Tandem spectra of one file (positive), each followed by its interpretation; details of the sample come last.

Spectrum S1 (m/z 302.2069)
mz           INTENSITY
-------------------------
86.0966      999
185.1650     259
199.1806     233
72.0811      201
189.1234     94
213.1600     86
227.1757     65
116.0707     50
C14H28N3O4+; most likely C14H27N3O4 as [M+H]+. No structure assigned. Estimated probability 0.99. Retention 62 s.
Fragment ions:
- 72.0811 C4H10N+
- 86.0966 C5H12N+
- 116.0707 C5H10NO2+
- 185.1650 C10H21N2O+
- 189.1234 C8H17N2O3+
- 199.1806 C11H23N2O+
- 213.1600 C11H21N2O2+ (C3H7NO2 lost)
- 227.1757 C12H23N2O2+ (C2H5NO2 lost)

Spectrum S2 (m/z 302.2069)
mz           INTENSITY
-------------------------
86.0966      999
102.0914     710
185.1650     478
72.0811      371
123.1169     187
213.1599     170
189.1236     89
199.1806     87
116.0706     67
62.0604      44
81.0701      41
C14H28N3O4+; most likely C14H27N3O4 as [M+H]+. No structure assigned. Class: Polypeptides. Estimated probability 0.99. Retention 51 s.
Fragment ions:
- 62.0604 C2H8NO+
- 72.0811 C4H10N+
- 81.0701 C6H9+
- 86.0966 C5H12N+
- 102.0914 C5H12NO+
- 116.0706 C5H10NO2+
- 123.1169 C9H15+
- 185.1650 C10H21N2O+
- 189.1236 C8H17N2O3+
- 199.1806 C11H23N2O+
- 213.1599 C11H21N2O2+ (C3H7NO2 lost)

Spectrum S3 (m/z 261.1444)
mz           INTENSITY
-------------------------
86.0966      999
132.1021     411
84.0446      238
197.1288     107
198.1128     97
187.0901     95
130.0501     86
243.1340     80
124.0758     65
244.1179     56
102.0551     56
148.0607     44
[M+H]+ of C11H20N2O5. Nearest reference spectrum gamma-Glutamylleucine, CC(C)CC(NC(=O)CCC(N)C(=O)O)C(=O)O; the fit is partial, so an isomer is as likely. (Organic acids and derivatives / Carboxylic acids and derivatives). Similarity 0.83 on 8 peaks. Retention 47 s.
Fragment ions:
- 84.0446 C4H6NO+
- 86.0966 C5H12N+
- 102.0551 C4H8NO2+
- 130.0501 C5H8NO3+
- 132.1021 C6H14NO2+
- 198.1128 C10H16NO3+ (CH5NO2 lost)
- 243.1340 C11H19N2O4+ (H2O lost)
- 244.1179 C11H18NO5+ (NH3 lost)

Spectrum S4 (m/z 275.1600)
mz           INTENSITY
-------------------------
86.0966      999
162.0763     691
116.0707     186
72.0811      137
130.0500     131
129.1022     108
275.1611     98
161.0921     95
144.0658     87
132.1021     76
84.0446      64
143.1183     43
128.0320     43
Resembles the [M+H]+ spectrum of Leu-Glu (CC(C)CC(N)C(=O)NC(CCC(=O)O)C(=O)O, m/z 261.1445); the precursor differs by +CH2. So [M+H]+ of C12H22N2O5. The formula is firmer than the structure. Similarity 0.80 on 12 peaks. Retention 50 s.
Fragment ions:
- 72.0811 C4H10N+
- 84.0446 C4H6NO+
- 86.0966 C5H12N+
- 116.0707 C5H10NO2+
- 129.1022 C6H13N2O+
- 130.0500 C5H8NO3+
- 132.1021 C6H14NO2+
- 143.1183 C7H15N2O+
- 144.0658 C6H10NO3+
- 161.0921 C6H13N2O3+
- 162.0763 C6H12NO4+
- 275.1611 C12H23N2O5+ (precursor)

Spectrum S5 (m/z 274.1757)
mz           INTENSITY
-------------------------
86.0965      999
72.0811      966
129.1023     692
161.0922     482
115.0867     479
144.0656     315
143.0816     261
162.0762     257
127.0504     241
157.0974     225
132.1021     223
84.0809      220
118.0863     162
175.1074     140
C12H24N3O4+; most likely C12H23N3O4 as [M+H]+. No structure assigned. Estimated probability 0.97. Retention 52 s.
Candidates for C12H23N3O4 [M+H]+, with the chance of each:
- Gly-Val-Val, CC(C)C(NC(=O)C(NC(=O)CN)C(C)C)C(=O)O (0.06)
- Ala-Ala-Ile, CCC(C)C(NC(=O)C(C)NC(=O)C(C)N)C(=O)O (0.04)
- not listed (0.90)
Fragment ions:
- 72.0811 C4H10N+
- 84.0809 C5H10N+
- 86.0965 C5H12N+
- 115.0867 C5H11N2O+
- 118.0863 C5H12NO2+
- 127.0504 C5H7N2O2+
- 129.1023 C6H13N2O+
- 132.1021 C6H14NO2+
- 143.0816 C6H11N2O2+
- 144.0656 C6H10NO3+
- 157.0974 C7H13N2O2+
- 161.0922 C6H13N2O3+
- 162.0762 C6H12NO4+
- 175.1074 C7H15N2O3+ (C5H9NO lost)

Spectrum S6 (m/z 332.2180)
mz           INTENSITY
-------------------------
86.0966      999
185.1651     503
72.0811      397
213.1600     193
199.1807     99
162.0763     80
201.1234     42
C15H30N3O5+; most likely C15H29N3O5 as [M+H]+. No structure assigned. Estimated probability 0.99. Retention 49 s.
Candidates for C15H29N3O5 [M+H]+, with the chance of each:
- Leu-Val-Thr, CC(C)CC(N)C(=O)NC(C(=O)NC(C(=O)O)C(C)O)C(C)C (0.09)
- Ile-Val-Thr, CCC(C)C(N)C(=O)NC(C(=O)NC(C(=O)O)C(C)O)C(C)C (0.03)
- not listed (0.88)
Fragment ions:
- 72.0811 C4H10N+
- 86.0966 C5H12N+
- 162.0763 C6H12NO4+
- 185.1651 C10H21N2O+
- 199.1807 C11H23N2O+
- 201.1234 C9H17N2O3+
- 213.1600 C11H21N2O2+

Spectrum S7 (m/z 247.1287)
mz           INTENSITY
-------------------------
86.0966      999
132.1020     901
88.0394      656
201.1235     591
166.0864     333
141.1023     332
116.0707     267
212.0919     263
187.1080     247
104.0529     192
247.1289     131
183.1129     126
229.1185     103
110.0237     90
aspartylleucine, C10H18N2O5, [M+H]+, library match (level 2). SMILES CC(C)CC(NC(=O)C(N)CC(=O)O)C(=O)O No standard was run, so an isomer is possible. Compound class: Organic acids and derivatives / Carboxylic acids and derivatives. Retention 42 s.
Fragment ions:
- 86.0966 C5H12N+
- 88.0394 C3H6NO2+
- 110.0237 C5H4NO2+
- 116.0707 C5H10NO2+
- 132.1020 C6H14NO2+
- 141.1023 C7H13N2O+
- 166.0864 C9H12NO2+ (CH7NO3 lost)
- 183.1129 C9H15N2O2+ (CH2O2 + H2O lost)
- 187.1080 C8H15N2O3+ (C2H4O2 lost)
- 201.1235 C9H17N2O3+ (CH2O2 lost)
- 212.0919 C10H14NO4+ (H2O + NH3 lost)
- 229.1185 C10H17N2O4+ (H2O lost)
- 247.1289 C10H19N2O5+ (precursor)

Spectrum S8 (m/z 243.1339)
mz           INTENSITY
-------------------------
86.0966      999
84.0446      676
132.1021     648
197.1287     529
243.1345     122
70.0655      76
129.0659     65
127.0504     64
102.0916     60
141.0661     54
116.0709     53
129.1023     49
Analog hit: Pyroglutamylvaline | CC(C)C(NC(=O)C1CCC(=O)N1)C(=O)O | [M+H]+ | delta +14.0157 | +CH2. Likely C11H18N2O4, observed as [M+H]+. Likely change: one more CH2 (methylated form or homolog). Treat the relationship as a lead only. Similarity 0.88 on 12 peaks. Retention 45 s.
Fragment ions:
- 70.0655 C4H8N+
- 84.0446 C4H6NO+
- 86.0966 C5H12N+
- 116.0709 C5H10NO2+
- 129.0659 C5H9N2O2+
- 132.1021 C6H14NO2+
- 197.1287 C10H17N2O2+ (CH2O2 lost)
- 243.1345 C11H19N2O4+ (precursor)

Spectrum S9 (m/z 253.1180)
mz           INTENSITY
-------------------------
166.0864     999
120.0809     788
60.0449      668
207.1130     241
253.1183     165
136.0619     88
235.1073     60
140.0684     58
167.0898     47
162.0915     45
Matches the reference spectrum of Ser-phe. Formula C12H16N2O4, ion [M+H]+, structure NC(CO)C(=O)NC(Cc1ccccc1)C(=O)O. Compound class: Organic acids and derivatives > Carboxylic acids and derivatives. Retention 42 s.
Fragment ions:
- 60.0449 C2H6NO+
- 120.0809 C8H10N+ phenylalanine immonium
- 162.0915 C10H12NO+ (C2H5NO3 lost)
- 166.0864 C9H12NO2+ (*NC(Cc1ccccc1)C(=O)O)
- 207.1130 C11H15N2O2+ (CH2O2 lost)
- 235.1073 C12H15N2O3+ (H2O lost)
- 253.1183 C12H17N2O4+ (precursor)

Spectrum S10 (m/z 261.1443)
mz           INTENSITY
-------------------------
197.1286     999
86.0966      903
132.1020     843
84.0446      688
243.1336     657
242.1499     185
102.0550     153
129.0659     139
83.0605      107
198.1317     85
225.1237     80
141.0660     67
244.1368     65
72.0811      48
C11H21N2O5+; most likely C11H20N2O5 as [M+H]+. No structure assigned. Class: Carboxylic acids and derivatives. Estimated probability 0.99. Retention 37 s.
Candidates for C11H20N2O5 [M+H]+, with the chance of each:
- glutamylisoleucine, CCC(C)C(NC(=O)C(N)CCC(=O)O)C(=O)O (0.43)
- Glu-Leu, CC(C)CC(NC(=O)C(N)CCC(=O)O)C(=O)O (0.03)
- gamma-Glu-Ile, CCC(C)C(NC(=O)CCC(N)C(=O)O)C(=O)O (0.03)
- not listed (0.51)
Fragment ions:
- 72.0811 C4H10N+
- 83.0605 C4H7N2+
- 84.0446 C4H6NO+
- 86.0966 C5H12N+
- 102.0550 C4H8NO2+
- 129.0659 C5H9N2O2+
- 132.1020 C6H14NO2+
- 141.0660 C6H9N2O2+
- 197.1286 C10H17N2O2+ (CH2O2 + H2O lost)
- 225.1237 C11H17N2O3+ (2 H2O lost)
- 243.1336 C11H19N2O4+ (H2O lost)

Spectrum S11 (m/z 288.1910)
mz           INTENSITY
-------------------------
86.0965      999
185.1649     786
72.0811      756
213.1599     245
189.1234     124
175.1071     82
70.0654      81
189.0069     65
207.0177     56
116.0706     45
C13H26N3O4+; most likely C13H25N3O4 as [M+H]+. No structure assigned. Estimated probability 0.99. Retention 40 s.
Candidates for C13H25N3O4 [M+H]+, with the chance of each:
- Ile-Val-Gly, CCC(C)C(N)C(=O)NC(C(=O)NCC(=O)O)C(C)C (0.43)
- Val-Ile-Gly, CCC(C)C(NC(=O)C(N)C(C)C)C(=O)NCC(=O)O (0.04)
- not listed (0.53)
Fragment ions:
- 70.0654 C4H8N+
- 72.0811 C4H10N+
- 86.0965 C5H12N+
- 116.0706 C5H10NO2+
- 175.1071 C7H15N2O3+
- 185.1649 C10H21N2O+
- 189.1234 C8H17N2O3+ (C5H9NO lost)
- 213.1599 C11H21N2O2+ (C2H5NO2 lost)

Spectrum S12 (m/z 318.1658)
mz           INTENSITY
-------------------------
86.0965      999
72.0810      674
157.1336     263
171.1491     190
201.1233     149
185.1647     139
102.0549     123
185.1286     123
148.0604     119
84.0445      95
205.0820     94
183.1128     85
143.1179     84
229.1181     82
C13H24N3O6+; most likely C13H23N3O6 as [M+H]+. No structure assigned. Estimated probability 0.99. Retention 25 s.
Fragment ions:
- 72.0810 C4H10N+
- 84.0445 C4H6NO+
- 86.0965 C5H12N+
- 102.0549 C4H8NO2+
- 143.1179 C7H15N2O+
- 148.0604 C5H10NO4+
- 157.1336 C8H17N2O+
- 171.1491 C9H19N2O+
- 183.1128 C9H15N2O2+
- 185.1286 C9H17N2O2+
- 185.1647 C10H21N2O+
- 201.1233 C9H17N2O3+
- 205.0820 C7H13N2O5+
- 229.1181 C10H17N2O4+ (C3H7NO2 lost)

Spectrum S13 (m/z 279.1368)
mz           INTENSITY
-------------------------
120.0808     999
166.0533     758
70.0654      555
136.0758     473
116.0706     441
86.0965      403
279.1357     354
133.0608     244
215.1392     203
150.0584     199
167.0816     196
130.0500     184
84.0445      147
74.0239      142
C11H23N2O4S+; most likely C11H22N2O4S as [M+H]+. No structure assigned. Class: Carboxylic acids and derivatives. Estimated probability 0.95. Retention 25 s.
Fragment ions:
- 70.0654 C4H8N+
- 74.0239 C2H4NO2+
- 84.0445 C4H6NO+
- 86.0965 C5H12N+
- 116.0706 C5H10NO2+
- 120.0808 C8H10N+
- 130.0500 C5H8NO3+
- 133.0608 C4H9N2O3+
- 136.0758 C8H10NO+
- 150.0584 C5H12NO2S+
- 166.0533 C5H12NO3S+
- 167.0816 C8H11N2O2+
- 215.1392 C10H19N2O3+ (CH4OS lost)
- 279.1357 C11H23N2O4S+ (precursor)

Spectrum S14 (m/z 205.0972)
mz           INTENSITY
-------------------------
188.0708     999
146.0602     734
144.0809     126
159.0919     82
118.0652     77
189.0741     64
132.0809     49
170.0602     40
Putatively Tryptophan (C11H12N2O2, [M+H]+): c1cccc2c(CC(N)C(=O)O)c[nH]c12 Ambiguous: O=C(O)CNCc1c[nH]c2ccccc12 fits too. (Indoles and derivatives). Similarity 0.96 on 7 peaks. Retention 57 s.
Fragment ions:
- 118.0652 C8H8N+ (C3H5NO2 lost)
- 132.0809 C9H10N+ (C2H3NO2 lost)
- 144.0809 C10H10N+ (CH3NO2 lost)
- 146.0602 C9H8NO+ (C2H5NO lost)
- 159.0919 C10H11N2+ (CH2O2 lost)
- 170.0602 C11H8NO+ (H2O + NH3 lost)
- 188.0708 C11H10NO2+ (NH3 lost)

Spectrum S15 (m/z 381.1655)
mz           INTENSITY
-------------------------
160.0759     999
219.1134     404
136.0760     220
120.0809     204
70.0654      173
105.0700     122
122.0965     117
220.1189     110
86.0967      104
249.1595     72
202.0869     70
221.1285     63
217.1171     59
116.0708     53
C18H25N2O7+; most likely C18H24N2O7 as [M+H]+. No structure assigned. Estimated probability 0.97. Retention 44 s.
Candidates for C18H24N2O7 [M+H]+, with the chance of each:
- CC(=O)NCCc1c[nH]c2ccc(OC3OC(CO)C(O)C(O)C3O)cc12 (in silico) (0.15)
- CC(=O)NCCc1c[nH]c2cc(OC3OC(CO)C(O)C(O)C3O)ccc12 (0.05)
- not listed (0.80)
Fragment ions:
- 70.0654 C4H8N+
- 86.0967 C5H12N+
- 105.0700 C8H9+
- 116.0708 C5H10NO2+
- 120.0809 C8H10N+
- 122.0965 C8H12N+
- 136.0760 C8H10NO+
- 160.0759 C10H10NO+
- 202.0869 C12H12NO2+
- 219.1134 C12H15N2O2+
- 221.1285 C12H17N2O2+
- 249.1595 C14H21N2O2+

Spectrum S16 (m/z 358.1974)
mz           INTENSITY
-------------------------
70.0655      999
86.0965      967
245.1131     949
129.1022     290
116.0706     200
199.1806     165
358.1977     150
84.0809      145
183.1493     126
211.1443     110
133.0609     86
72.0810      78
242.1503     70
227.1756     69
C16H28N3O6+; most likely C16H27N3O6 as [M+H]+. No structure assigned. Estimated probability 0.93. Retention 54 s.
Candidates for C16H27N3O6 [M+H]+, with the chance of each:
- Pro-Glu-Ile, CCC(C)C(NC(=O)C(CCC(=O)O)NC(=O)C1CCCN1)C(=O)O (0.12)
- Glu-Ile-Pro, CCC(C)C(NC(=O)C(N)CCC(=O)O)C(=O)N1CCCC1C(=O)O (0.03)
- not listed (0.85)
Fragment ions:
- 70.0655 C4H8N+
- 72.0810 C4H10N+
- 84.0809 C5H10N+
- 86.0965 C5H12N+
- 116.0706 C5H10NO2+
- 129.1022 C6H13N2O+
- 133.0609 C4H9N2O3+
- 183.1493 C10H19N2O+
- 199.1806 C11H23N2O+
- 211.1443 C11H19N2O2+
- 227.1756 C12H23N2O2+
- 242.1503 C11H20N3O3+
- 245.1131 C10H17N2O5+
- 358.1977 C16H28N3O6+ (precursor)

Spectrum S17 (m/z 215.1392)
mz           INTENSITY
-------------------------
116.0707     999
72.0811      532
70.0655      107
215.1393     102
Putatively Valylproline (C10H18N2O3, [M+H]+): OC(=O)C1CCCN1C(=O)C(N)C(C)C Stereochemistry is not determined. Compound class: Carboxylic acids and derivatives. Retention 35 s.
Fragment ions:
- 70.0655 C4H8N+ pyrrolinium (proline/pyrrolidine immonium)
- 72.0811 C4H10N+ valine immonium
- 116.0707 C5H10NO2+ (*N1CCCC1C(=O)O)
- 215.1393 C10H19N2O3+ (precursor)

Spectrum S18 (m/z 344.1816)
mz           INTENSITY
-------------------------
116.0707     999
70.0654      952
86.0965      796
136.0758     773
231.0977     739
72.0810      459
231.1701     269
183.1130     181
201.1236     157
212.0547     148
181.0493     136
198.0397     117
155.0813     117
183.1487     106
C15H26N3O6+; most likely C15H25N3O6 as [M+H]+. No structure assigned. Class: Polypeptides. Estimated probability 0.94. Retention 56 s.
Candidates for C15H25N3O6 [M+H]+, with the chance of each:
- Ile-Asp-Pro, CCC(C)C(N)C(=O)NC(CC(=O)O)C(=O)N1CCCC1C(=O)O (0.49)
- Leu-Asp-Pro, CC(C)CC(N)C(=O)NC(CC(=O)O)C(=O)N1CCCC1C(=O)O (0.11)
- not listed (0.40)
Fragment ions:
- 70.0654 C4H8N+
- 72.0810 C4H10N+
- 86.0965 C5H12N+
- 116.0707 C5H10NO2+
- 136.0758 C8H10NO+
- 155.0813 C7H11N2O2+
- 181.0493 C9H9O4+
- 183.1130 C9H15N2O2+
- 183.1487 C10H19N2O+
- 198.0397 C8H8NO5+
- 201.1236 C9H17N2O3+
- 212.0547 C9H10NO5+
- 231.0977 C9H15N2O5+
- 231.1701 C11H23N2O3+

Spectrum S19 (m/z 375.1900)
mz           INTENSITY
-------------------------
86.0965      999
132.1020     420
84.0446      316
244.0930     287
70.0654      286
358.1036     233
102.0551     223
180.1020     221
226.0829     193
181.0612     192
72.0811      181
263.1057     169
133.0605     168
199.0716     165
C15H27N4O7+; most likely C15H26N4O7 as [M+H]+. No structure assigned. Estimated probability 0.94. Retention 51 s.
Fragment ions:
- 70.0654 C4H8N+
- 72.0811 C4H10N+
- 84.0446 C4H6NO+
- 86.0965 C5H12N+
- 102.0551 C4H8NO2+
- 132.1020 C6H14NO2+
- 133.0605 C4H9N2O3+
- 180.1020 C10H14NO2+
- 181.0612 C8H9N2O3+
- 199.0716 C8H11N2O4+
- 226.0829 C9H12N3O4+
- 244.0930 C9H14N3O5+

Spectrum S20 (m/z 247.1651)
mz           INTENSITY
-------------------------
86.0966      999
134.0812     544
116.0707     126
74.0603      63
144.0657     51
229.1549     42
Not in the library, but it fragments like H-Ile-Pro-OH (CCC(C)C(N)C(=O)N1CCCC1C(=O)O) offset by +18.0106 = +H2O. Ion formula C11H23N2O4+. Reads as water added: a hydrated form, or a less dehydrated ion of the same compound. The link is tentative. Retention 58 s.
Fragment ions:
- 86.0966 C5H12N+
- 116.0707 C5H10NO2+
- 134.0812 C5H12NO3+
- 229.1549 C11H21N2O3+ (H2O lost)

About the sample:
Source given for the study: environmental samples
Instrument: Q Exactive
Preparation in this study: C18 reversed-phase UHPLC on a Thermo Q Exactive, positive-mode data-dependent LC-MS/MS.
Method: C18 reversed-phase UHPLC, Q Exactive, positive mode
Dataset: EMP 500 Metabolomics
Keywords: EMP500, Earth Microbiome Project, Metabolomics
